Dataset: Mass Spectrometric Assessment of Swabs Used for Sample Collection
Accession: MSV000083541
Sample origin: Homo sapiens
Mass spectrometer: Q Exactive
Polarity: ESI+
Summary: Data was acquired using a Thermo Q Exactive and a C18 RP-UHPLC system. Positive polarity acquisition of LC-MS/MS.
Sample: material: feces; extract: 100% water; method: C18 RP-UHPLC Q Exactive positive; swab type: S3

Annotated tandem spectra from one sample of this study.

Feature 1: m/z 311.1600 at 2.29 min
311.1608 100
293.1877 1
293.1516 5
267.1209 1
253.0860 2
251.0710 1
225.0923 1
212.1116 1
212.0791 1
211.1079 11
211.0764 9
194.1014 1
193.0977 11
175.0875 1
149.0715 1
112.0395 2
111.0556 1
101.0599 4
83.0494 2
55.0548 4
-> C15H23N2O5+ fits the precursor and fragments; [M+H]+ of C15H22N2O5. Structure not assigned.
Peaks: 311.1608 = C15H23N2O5+ precursor; 211.1079 = C10H15N2O3+ (loss of C5H8O2); 211.0764 = C14H11O2+ (loss of CH12N2O3); 193.0977 = C10H13N2O2+ (loss of C5H10O3); 175.0875 = C10H11N2O+ (loss of C5H12O4); 149.0715 = C8H9N2O+ (loss of C7H14O4); 112.0395 = C5H6NO2+ (loss of C10H17NO3); 111.0556 = C5H7N2O+; 101.0599 = C5H9O2+; 83.0494 = C5H7O+; 55.0548 = C4H7+

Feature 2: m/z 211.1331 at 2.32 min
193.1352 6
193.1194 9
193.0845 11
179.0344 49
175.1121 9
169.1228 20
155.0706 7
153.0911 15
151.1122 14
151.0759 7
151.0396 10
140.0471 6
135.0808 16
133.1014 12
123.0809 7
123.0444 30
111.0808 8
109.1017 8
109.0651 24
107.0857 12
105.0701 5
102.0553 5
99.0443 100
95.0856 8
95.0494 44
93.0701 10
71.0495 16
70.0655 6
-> Ion formula C12H19O3+; adduct and structure open.
Peaks: 175.1121 = C12H15O+ (loss of 2 H2O); 169.1228 = C10H17O2+ (loss of C2H2O); 155.0706 = C8H11O3+ (loss of C4H8); 153.0911 = C9H13O2+ (loss of C3H6O); 151.1122 = C10H15O+ (loss of C2H4O2); 151.0759 = C9H11O2+ (loss of C3H8O); 135.0808 = C9H11O+ (loss of C3H8O2); 133.1014 = C10H13+ (loss of C2H6O3); 123.0809 = C8H11O+ (loss of C4H8O2); 123.0444 = C7H7O2+ (loss of C5H12O); 111.0808 = C7H11O+ (loss of C5H8O2); 109.1017 = C8H13+ (loss of C4H6O3); 109.0651 = C7H9O+ (loss of C5H10O2); 107.0857 = C8H11+ (loss of C4H8O3); 105.0701 = C8H9+ (loss of C4H10O3); 99.0443 = C5H7O2+ (loss of C7H12O); 95.0856 = C7H11+ (loss of C5H8O3); 95.0494 = C6H7O+ (loss of C6H12O2); 93.0701 = C7H9+ (loss of C5H10O3); 71.0495 = C4H7O+ (loss of C8H12O2)

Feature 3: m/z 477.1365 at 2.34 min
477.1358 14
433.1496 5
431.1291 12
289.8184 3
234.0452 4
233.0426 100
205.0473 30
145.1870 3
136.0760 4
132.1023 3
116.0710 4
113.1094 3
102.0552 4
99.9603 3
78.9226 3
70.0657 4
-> No confident match or formula.

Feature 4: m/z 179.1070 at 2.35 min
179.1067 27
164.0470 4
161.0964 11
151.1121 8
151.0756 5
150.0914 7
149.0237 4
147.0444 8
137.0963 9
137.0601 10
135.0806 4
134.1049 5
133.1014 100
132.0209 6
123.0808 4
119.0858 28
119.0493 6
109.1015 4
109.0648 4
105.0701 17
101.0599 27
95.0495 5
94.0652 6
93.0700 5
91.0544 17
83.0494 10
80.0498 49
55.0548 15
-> Ion formula C11H15O2+; adduct and structure open.
Peaks: 179.1067 = C11H15O2+ precursor; 161.0964 = C11H13O+ (loss of H2O); 151.1121 = C10H15O+ (loss of CO); 151.0756 = C9H11O2+ (loss of C2H4); 137.0963 = C9H13O+ (loss of C2H2O); 137.0601 = C8H9O2+ (loss of C3H6); 133.1014 = C10H13+ (loss of CH2O2); 119.0858 = C9H11+ (loss of C2H4O2); 119.0493 = C8H7O+ (loss of C3H8O); 109.0648 = C7H9O+ (loss of C4H6O); 105.0701 = C8H9+ (loss of C3H6O2); 101.0599 = C5H9O2+ (loss of C6H6); 95.0495 = C6H7O+ (loss of C5H8O); 93.0700 = C7H9+ (loss of C4H6O2); 91.0544 = C7H7+ (loss of C4H8O2); 83.0494 = C5H7O+ (loss of C6H8O); 55.0548 = C4H7+ (loss of C7H8O2)

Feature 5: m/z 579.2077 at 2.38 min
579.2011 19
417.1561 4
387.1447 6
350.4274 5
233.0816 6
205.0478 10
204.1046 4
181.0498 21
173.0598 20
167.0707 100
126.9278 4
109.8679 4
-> Ion formula C28H35O13+; adduct and structure open. Class: Lignan glycosides.
Peaks: 417.1561 = C22H25O8+ (loss of C6H10O5); 387.1447 = C21H23O7+ (loss of C7H12O6); 233.0816 = C13H13O4+; 181.0498 = C9H9O4+; 173.0598 = C11H9O2+; 167.0707 = C9H11O3+
Structure candidates for C28H36O14 [M+H-H2O]+, most likely first: 0.15 COc1cc(C2OCC3(OC4OC(CO)C(O)C(O)C4O)C(c4cc(OC)c(O)c(OC)c4)OCC23)cc(OC)c1O; 0.85 something else

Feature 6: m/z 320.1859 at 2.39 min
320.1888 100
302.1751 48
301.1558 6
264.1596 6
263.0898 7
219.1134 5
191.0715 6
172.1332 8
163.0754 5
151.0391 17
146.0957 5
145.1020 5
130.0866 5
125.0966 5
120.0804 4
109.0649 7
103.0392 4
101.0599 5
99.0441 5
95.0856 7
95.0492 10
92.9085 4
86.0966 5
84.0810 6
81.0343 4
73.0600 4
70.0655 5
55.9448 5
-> No annotation.

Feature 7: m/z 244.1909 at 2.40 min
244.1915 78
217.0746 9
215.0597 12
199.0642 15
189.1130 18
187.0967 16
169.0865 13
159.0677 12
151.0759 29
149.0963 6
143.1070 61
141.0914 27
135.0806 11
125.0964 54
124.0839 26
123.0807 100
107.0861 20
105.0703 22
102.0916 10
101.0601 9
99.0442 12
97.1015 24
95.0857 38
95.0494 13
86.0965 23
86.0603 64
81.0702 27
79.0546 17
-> Ion formula C13H26NO3+; adduct and structure open.
Peaks: 244.1915 = C13H26NO3+ precursor; 149.0963 = C10H13O+ (loss of C3H13NO2); 143.1070 = C8H15O2+ (loss of C5H11NO); 141.0914 = C8H13O2+ (loss of C5H13NO); 125.0964 = C8H13O+ (loss of C5H13NO2); 123.0807 = C8H11O+ (loss of C5H15NO2); 107.0861 = C8H11+ (loss of C5H15NO3); 105.0703 = C8H9+ (loss of C5H17NO3); 101.0601 = C5H9O2+ (loss of C8H17NO); 99.0442 = C5H7O2+ (loss of C8H19NO); 97.1015 = C7H13+ (loss of C6H13NO3); 95.0857 = C7H11+ (loss of C6H15NO3); 95.0494 = C6H7O+ (loss of C7H19NO2); 81.0702 = C6H9+ (loss of C7H17NO3); 79.0546 = C6H7+ (loss of C7H19NO3)

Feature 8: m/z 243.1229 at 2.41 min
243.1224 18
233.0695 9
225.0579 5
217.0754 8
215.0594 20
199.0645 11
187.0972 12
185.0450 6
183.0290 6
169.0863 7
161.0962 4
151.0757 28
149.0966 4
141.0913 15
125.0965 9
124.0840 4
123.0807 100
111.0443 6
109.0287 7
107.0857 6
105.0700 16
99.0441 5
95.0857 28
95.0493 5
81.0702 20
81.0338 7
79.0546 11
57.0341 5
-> Ion formula C12H19O5+; adduct and structure open.
Peaks: 243.1224 = C12H19O5+ precursor; 187.0972 = C9H15O4+ (loss of C3H4O); 185.0450 = C8H9O5+ (loss of C4H10); 169.0863 = C9H13O3+ (loss of C3H6O2); 151.0757 = C9H11O2+ (loss of C3H8O3); 141.0913 = C8H13O2+ (loss of C4H6O3); 125.0965 = C8H13O+ (loss of C4H6O4); 123.0807 = C8H11O+ (loss of C4H8O4); 111.0443 = C6H7O2+ (loss of C6H12O3); 109.0287 = C6H5O2+ (loss of C6H14O3); 107.0857 = C8H11+ (loss of C4H8O5); 105.0700 = C8H9+ (loss of C4H10O5); 99.0441 = C5H7O2+ (loss of C7H12O3); 95.0857 = C7H11+ (loss of C5H8O5); 95.0493 = C6H7O+ (loss of C6H12O4); 81.0702 = C6H9+ (loss of C6H10O5); 81.0338 = C5H5O+ (loss of C7H14O4); 79.0546 = C6H7+ (loss of C6H12O5); 57.0341 = C3H5O+ (loss of C9H14O4)

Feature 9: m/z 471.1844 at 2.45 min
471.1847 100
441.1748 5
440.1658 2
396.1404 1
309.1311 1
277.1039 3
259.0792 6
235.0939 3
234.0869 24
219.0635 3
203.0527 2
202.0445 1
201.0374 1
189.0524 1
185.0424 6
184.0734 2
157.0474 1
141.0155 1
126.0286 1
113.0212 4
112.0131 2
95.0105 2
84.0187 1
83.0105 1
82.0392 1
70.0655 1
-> C20H32NaO11+; most likely C20H32O11 as [M+Na]+. No structure assigned. Class: Benzene and substituted derivatives.
Peaks: 471.1847 = C20H32NaO11+ precursor; 441.1748 = C19H30NaO10+ (loss of CH2O); 309.1311 = C14H22NaO6+ (loss of C6H10O5); 259.0792 = C9H16NaO7+; 235.0939 = C11H16NaO4+; 234.0869 = C11H15NaO4+•; 219.0635 = C10H12NaO4+; 203.0527 = C6H12NaO6+; 201.0374 = C6H10NaO6+; 185.0424 = C6H10NaO5+; 157.0474 = C5H10NaO4+; 113.0212 = C3H6NaO3+; 95.0105 = C3H4NaO2+; 83.0105 = C2H4NaO2+
Structure candidates for C20H32O11 [M+Na]+, most likely first: 0.19 COc1cc(CCCO)cc(OC)c1OC(CO)COC1OC(CO)C(O)C(O)C1O (in silico); 0.13 COc1cc(OC(CO)COC2OC(CO)C(O)C(O)C2O)c(OC)cc1CCCO; 0.68 something else

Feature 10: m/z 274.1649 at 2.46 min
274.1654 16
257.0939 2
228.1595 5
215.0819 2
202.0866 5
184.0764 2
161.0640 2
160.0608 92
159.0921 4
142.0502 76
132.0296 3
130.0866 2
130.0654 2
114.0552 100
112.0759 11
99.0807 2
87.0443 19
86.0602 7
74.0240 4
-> C13H24NO5+; most likely C13H23NO5 as [M+H]+. No structure assigned. Class: Carboxylic acids and derivatives.
Peaks: 274.1654 = C13H24NO5+ precursor; 228.1595 = C12H22NO3+ (loss of CH2O2); 160.0608 = C6H10NO4+ (loss of C7H14O); 142.0502 = C6H8NO3+ (loss of C7H16O2); 114.0552 = C5H8NO2+ (loss of C8H16O3); 112.0759 = C6H10NO+ (loss of C7H14O4); 87.0443 = C4H7O2+ (loss of C9H17NO3); 86.0602 = C4H8NO+ (loss of C9H16O4)
Structure candidates for C13H23NO5 [M+H]+, most likely first: 0.21 CCCCCC(=O)CC(NCCCC(=O)O)C(=O)O (in silico); 0.79 something else

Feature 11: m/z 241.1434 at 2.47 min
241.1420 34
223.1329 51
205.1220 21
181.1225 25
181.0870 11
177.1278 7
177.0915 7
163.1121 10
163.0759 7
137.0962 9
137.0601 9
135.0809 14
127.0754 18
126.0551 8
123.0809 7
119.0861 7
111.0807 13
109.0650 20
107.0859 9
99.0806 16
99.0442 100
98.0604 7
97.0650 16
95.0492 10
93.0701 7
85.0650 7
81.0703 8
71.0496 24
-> Ion formula C13H21O4+; adduct and structure open.
Peaks: 241.1420 = C13H21O4+ precursor; 223.1329 = C13H19O3+ (loss of H2O); 205.1220 = C13H17O2+ (loss of 2 H2O); 181.1225 = C11H17O2+ (loss of C2H4O2); 181.0870 = C10H13O3+ (loss of C3H8O); 177.1278 = C12H17O+ (loss of CH2O2 + H2O); 177.0915 = C11H13O2+ (loss of C2H8O2); 163.1121 = C11H15O+ (loss of C2H6O3); 163.0759 = C10H11O2+ (loss of C3H10O2); 137.0962 = C9H13O+ (loss of C4H8O3); 137.0601 = C8H9O2+ (loss of C5H12O2); 135.0809 = C9H11O+ (loss of C4H10O3); 127.0754 = C7H11O2+ (loss of C6H10O2); 123.0809 = C8H11O+ (loss of C5H10O3); 119.0861 = C9H11+ (loss of C4H10O4); 111.0807 = C7H11O+ (loss of C6H10O3); 109.0650 = C7H9O+ (loss of C6H12O3); 107.0859 = C8H11+ (loss of C5H10O4); 99.0806 = C6H11O+ (loss of C7H10O3); 99.0442 = C5H7O2+ (loss of C8H14O2); 97.0650 = C6H9O+ (loss of C7H12O3); 95.0492 = C6H7O+ (loss of C7H14O3); 93.0701 = C7H9+ (loss of C6H12O4); 85.0650 = C5H9O+ (loss of C8H12O3); 81.0703 = C6H9+ (loss of C7H12O4); 71.0496 = C4H7O+ (loss of C9H14O3)
Structure candidates for C13H20O4 [M+H]+, most likely first: 0.10 tridecane-2,5,8,11-tetrone, CCC(=O)CCC(=O)CCC(=O)CCC(C)=O; 0.06 tridecane-2,5,8,12-tetrone, CC(=O)CCCC(=O)CCC(=O)CCC(C)=O; 0.06 tridecane-2,5,9,12-tetrone, CC(=O)CCC(=O)CCCC(=O)CCC(C)=O; 0.78 something else

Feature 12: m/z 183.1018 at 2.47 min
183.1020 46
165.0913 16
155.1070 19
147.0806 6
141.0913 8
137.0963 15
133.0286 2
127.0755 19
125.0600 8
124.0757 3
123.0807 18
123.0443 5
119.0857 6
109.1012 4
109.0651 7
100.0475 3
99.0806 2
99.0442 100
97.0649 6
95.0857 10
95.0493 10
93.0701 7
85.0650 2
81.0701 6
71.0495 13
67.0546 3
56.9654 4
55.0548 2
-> Ion formula C10H15O3+; adduct and structure open.
Peaks: 183.1020 = C10H15O3+ precursor; 165.0913 = C10H13O2+ (loss of H2O); 155.1070 = C9H15O2+ (loss of CO); 147.0806 = C10H11O+ (loss of 2 H2O); 141.0913 = C8H13O2+ (loss of C2H2O); 137.0963 = C9H13O+ (loss of CH2O2); 127.0755 = C7H11O2+ (loss of C3H4O); 125.0600 = C7H9O2+ (loss of C3H6O); 123.0807 = C8H11O+ (loss of C2H4O2); 123.0443 = C7H7O2+ (loss of C3H8O); 119.0857 = C9H11+ (loss of CH2O2 + H2O); 109.1012 = C8H13+ (loss of C2H2O3); 109.0651 = C7H9O+ (loss of C3H6O2); 99.0442 = C5H7O2+ (loss of C5H8O); 97.0649 = C6H9O+ (loss of C4H6O2); 95.0857 = C7H11+ (loss of C3H4O3); 95.0493 = C6H7O+ (loss of C4H8O2); 93.0701 = C7H9+ (loss of C3H6O3); 81.0701 = C6H9+ (loss of C4H6O3); 71.0495 = C4H7O+ (loss of C6H8O2)

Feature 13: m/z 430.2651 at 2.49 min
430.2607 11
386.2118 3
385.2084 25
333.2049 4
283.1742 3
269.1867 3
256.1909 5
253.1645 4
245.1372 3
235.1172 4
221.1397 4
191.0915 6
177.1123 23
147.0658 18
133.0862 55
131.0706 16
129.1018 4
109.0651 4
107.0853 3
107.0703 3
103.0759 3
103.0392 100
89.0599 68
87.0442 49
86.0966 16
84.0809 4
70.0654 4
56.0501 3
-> C18H40NO10+; most likely C18H36O10 as [M+NH4]+. No structure assigned.
Peaks: 430.2607 = C18H40NO10+ precursor; 385.2084 = C16H33O10+ (loss of C2H7N); 191.0915 = C8H15O5+; 177.1123 = C8H17O4+; 147.0658 = C6H11O4+; 133.0862 = C6H13O3+; 131.0706 = C6H11O3+; 103.0392 = C4H7O3+; 89.0599 = C4H9O2+; 87.0442 = C4H7O2+
Structure candidates for C18H36O10 [M+NH4]+, most likely first: 0.35 CCOC(=O)COCCOCCOCCOCCOCCOCCOCCO; 0.13 COC(=O)CCOCCOCCOCCOCCOCCOCCOCCO; 0.52 something else

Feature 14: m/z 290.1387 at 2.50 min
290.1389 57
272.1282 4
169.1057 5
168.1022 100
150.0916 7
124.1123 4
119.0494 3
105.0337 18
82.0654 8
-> Benzoylecgonine, C16H19NO4, [M+H]+, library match (level 2). SMILES CN1C2CCC1C(C(=O)O)C(OC(=O)c1ccccc1)C2. Class: Benzenoids > Benzene and substituted derivatives.
Peaks: 290.1389 = C16H20NO4+ precursor; 272.1282 = C16H18NO3+ (loss of H2O); 168.1022 = C9H14NO2+ (*C1CC2CCC(C1C(=O)O)N2C); 150.0916 = C9H12NO+ (loss of C7H8O3); 124.1123 = C8H14N+ (loss of C8H6O4); 119.0494 = C8H7O+ (loss of C8H13NO3); 105.0337 = C7H5O+ benzoyl; 82.0654 = C5H8N+

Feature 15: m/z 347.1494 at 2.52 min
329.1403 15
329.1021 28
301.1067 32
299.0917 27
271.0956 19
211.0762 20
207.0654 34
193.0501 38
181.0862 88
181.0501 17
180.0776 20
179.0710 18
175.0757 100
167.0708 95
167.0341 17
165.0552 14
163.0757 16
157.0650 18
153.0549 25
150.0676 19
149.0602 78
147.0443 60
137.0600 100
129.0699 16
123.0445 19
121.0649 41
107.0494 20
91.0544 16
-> Ion formula C19H23O6+; adduct and structure open.
Peaks: 329.1403 = C19H21O5+ (loss of H2O); 301.1067 = C17H17O5+ (loss of C2H6O); 299.0917 = C17H15O5+ (loss of C2H8O); 211.0762 = C14H11O2+ (loss of C5H12O4); 207.0654 = C11H11O4+ (loss of C8H12O2); 193.0501 = C10H9O4+ (loss of C9H14O2); 181.0862 = C10H13O3+ (loss of C9H10O3); 181.0501 = C9H9O4+ (loss of C10H14O2); 180.0776 = C10H12O3+•; 179.0710 = C10H11O3+ (loss of C9H12O3); 175.0757 = C11H11O2+ (loss of C8H12O4); 167.0708 = C9H11O3+ (loss of C10H12O3); 167.0341 = C8H7O4+ (loss of C11H16O2); 165.0552 = C9H9O3+ (loss of C10H14O3); 163.0757 = C10H11O2+ (loss of C9H12O4); 157.0650 = C11H9O+ (loss of C8H14O5); 153.0549 = C8H9O3+ (loss of C11H14O3); 150.0676 = C9H10O2+•; 149.0602 = C9H9O2+ (loss of C10H14O4); 147.0443 = C9H7O2+; 137.0600 = C8H9O2+; 129.0699 = C10H9+; 123.0445 = C7H7O2+; 121.0649 = C8H9O+; 107.0494 = C7H7O+; 91.0544 = C7H7+

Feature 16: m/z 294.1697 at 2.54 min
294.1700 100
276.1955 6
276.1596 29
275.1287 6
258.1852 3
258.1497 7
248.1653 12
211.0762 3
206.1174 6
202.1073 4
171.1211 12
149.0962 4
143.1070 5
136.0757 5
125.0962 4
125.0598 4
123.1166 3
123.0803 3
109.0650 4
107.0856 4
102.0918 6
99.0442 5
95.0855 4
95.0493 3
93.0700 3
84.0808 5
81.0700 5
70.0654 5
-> Ion formula C16H24NO4+; adduct and structure open.
Peaks: 294.1700 = C16H24NO4+ precursor; 276.1596 = C16H22NO3+ (loss of H2O); 258.1497 = C16H20NO2+ (loss of 2 H2O); 248.1653 = C15H22NO2+ (loss of CH2O2); 206.1174 = C12H16NO2+ (loss of C4H8O2); 202.1073 = C9H16NO4+ (loss of C7H8); 149.0962 = C10H13O+ (loss of C6H11NO3); 143.1070 = C8H15O2+ (loss of C8H9NO2); 136.0757 = C8H10NO+ (loss of C8H14O3); 125.0962 = C8H13O+ (loss of C8H11NO3); 125.0598 = C7H9O2+ (loss of C9H15NO2); 123.1166 = C9H15+ (loss of C7H9NO4); 123.0803 = C8H11O+ (loss of C8H13NO3); 109.0650 = C7H9O+ (loss of C9H15NO3); 107.0856 = C8H11+ (loss of C8H13NO4); 102.0918 = C5H12NO+ (loss of C11H12O3); 99.0442 = C5H7O2+ (loss of C11H17NO2); 95.0855 = C7H11+ (loss of C9H13NO4); 95.0493 = C6H7O+ (loss of C10H17NO3); 93.0700 = C7H9+; 84.0808 = C5H10N+; 81.0700 = C6H9+; 70.0654 = C4H8N+

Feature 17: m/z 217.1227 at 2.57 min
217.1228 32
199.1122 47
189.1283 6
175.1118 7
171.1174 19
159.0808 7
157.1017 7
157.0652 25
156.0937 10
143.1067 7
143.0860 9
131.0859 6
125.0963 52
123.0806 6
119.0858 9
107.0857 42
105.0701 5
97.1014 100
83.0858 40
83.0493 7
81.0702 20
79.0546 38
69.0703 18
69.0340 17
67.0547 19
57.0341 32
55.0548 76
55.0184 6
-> Ion formula C14H17O2+; adduct and structure open.
Peaks: 217.1228 = C14H17O2+ precursor; 199.1122 = C14H15O+ (loss of H2O); 189.1283 = C13H17O+ (loss of CO); 175.1118 = C12H15O+ (loss of C2H2O); 171.1174 = C13H15+ (loss of CH2O2); 159.0808 = C11H11O+ (loss of C3H6O); 157.1017 = C12H13+ (loss of C2H4O2); 157.0652 = C11H9O+ (loss of C3H8O); 143.0860 = C11H11+ (loss of C3H6O2); 131.0859 = C10H11+ (loss of C4H6O2); 125.0963 = C8H13O+ (loss of C6H4O); 123.0806 = C8H11O+ (loss of C6H6O); 119.0858 = C9H11+ (loss of C5H6O2); 107.0857 = C8H11+ (loss of C6H6O2); 105.0701 = C8H9+ (loss of C6H8O2); 97.1014 = C7H13+ (loss of C7H4O2); 83.0858 = C6H11+ (loss of C8H6O2); 83.0493 = C5H7O+ (loss of C9H10O); 81.0702 = C6H9+ (loss of C8H8O2); 79.0546 = C6H7+ (loss of C8H10O2); 69.0703 = C5H9+ (loss of C9H8O2); 69.0340 = C4H5O+ (loss of C10H12O); 67.0547 = C5H7+ (loss of C9H10O2); 57.0341 = C3H5O+ (loss of C11H12O); 55.0548 = C4H7+ (loss of C10H10O2); 55.0184 = C3H3O+ (loss of C11H14O)

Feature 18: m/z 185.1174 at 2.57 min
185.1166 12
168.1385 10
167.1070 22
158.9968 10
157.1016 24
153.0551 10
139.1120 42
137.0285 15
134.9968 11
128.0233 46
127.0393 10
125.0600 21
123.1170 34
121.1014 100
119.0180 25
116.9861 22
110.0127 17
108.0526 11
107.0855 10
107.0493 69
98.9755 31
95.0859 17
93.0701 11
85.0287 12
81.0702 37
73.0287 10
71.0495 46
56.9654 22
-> Ion formula C10H17O3+; adduct and structure open.
Peaks: 185.1166 = C10H17O3+ precursor; 167.1070 = C10H15O2+ (loss of H2O); 139.1120 = C9H15O+ (loss of CH2O2); 127.0393 = C6H7O3+ (loss of C4H10); 125.0600 = C7H9O2+ (loss of C3H8O); 123.1170 = C9H15+ (loss of CH2O3); 121.1014 = C9H13+ (loss of CH2O2 + H2O); 107.0855 = C8H11+ (loss of C2H6O3); 107.0493 = C7H7O+ (loss of C3H10O2); 95.0859 = C7H11+ (loss of C3H6O3); 93.0701 = C7H9+ (loss of C3H8O3); 85.0287 = C4H5O2+ (loss of C6H12O); 81.0702 = C6H9+ (loss of C4H8O3); 73.0287 = C3H5O2+ (loss of C7H12O); 71.0495 = C4H7O+ (loss of C6H10O2)

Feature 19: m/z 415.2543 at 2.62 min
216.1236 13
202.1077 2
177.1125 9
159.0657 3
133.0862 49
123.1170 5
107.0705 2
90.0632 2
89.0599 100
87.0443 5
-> Formula C18H38O10, ion [M+H]+. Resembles Nonaethylene glycol (OCCOCCOCCOCCOCCOCCOCCOCCOCCO) but not peak for peak; possibly an isomer. Belongs to Organic oxygen compounds > Organooxygen compounds.
Peaks: 177.1125 = C8H17O4+; 133.0862 = C6H13O3+; 107.0705 = C4H11O3+; 89.0599 = C4H9O2+; 87.0443 = C4H7O2+

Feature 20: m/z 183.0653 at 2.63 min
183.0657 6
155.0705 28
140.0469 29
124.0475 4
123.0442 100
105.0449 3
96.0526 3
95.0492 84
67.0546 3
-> Level 2: Syringaldehyde | C9H10O4 | [M+H]+ | COc1cc(C=O)cc(OC)c1O. Compound class: Benzenoids / Phenols.
Peaks: 183.0657 = C9H11O4+ precursor; 155.0705 = C8H11O3+ (loss of CO); 140.0469 = C7H8O3+•; 123.0442 = C7H7O2+ (loss of C2H4O2); 95.0492 = C6H7O+ (loss of C3H4O3); 67.0546 = C5H7+ (loss of C4H4O4)
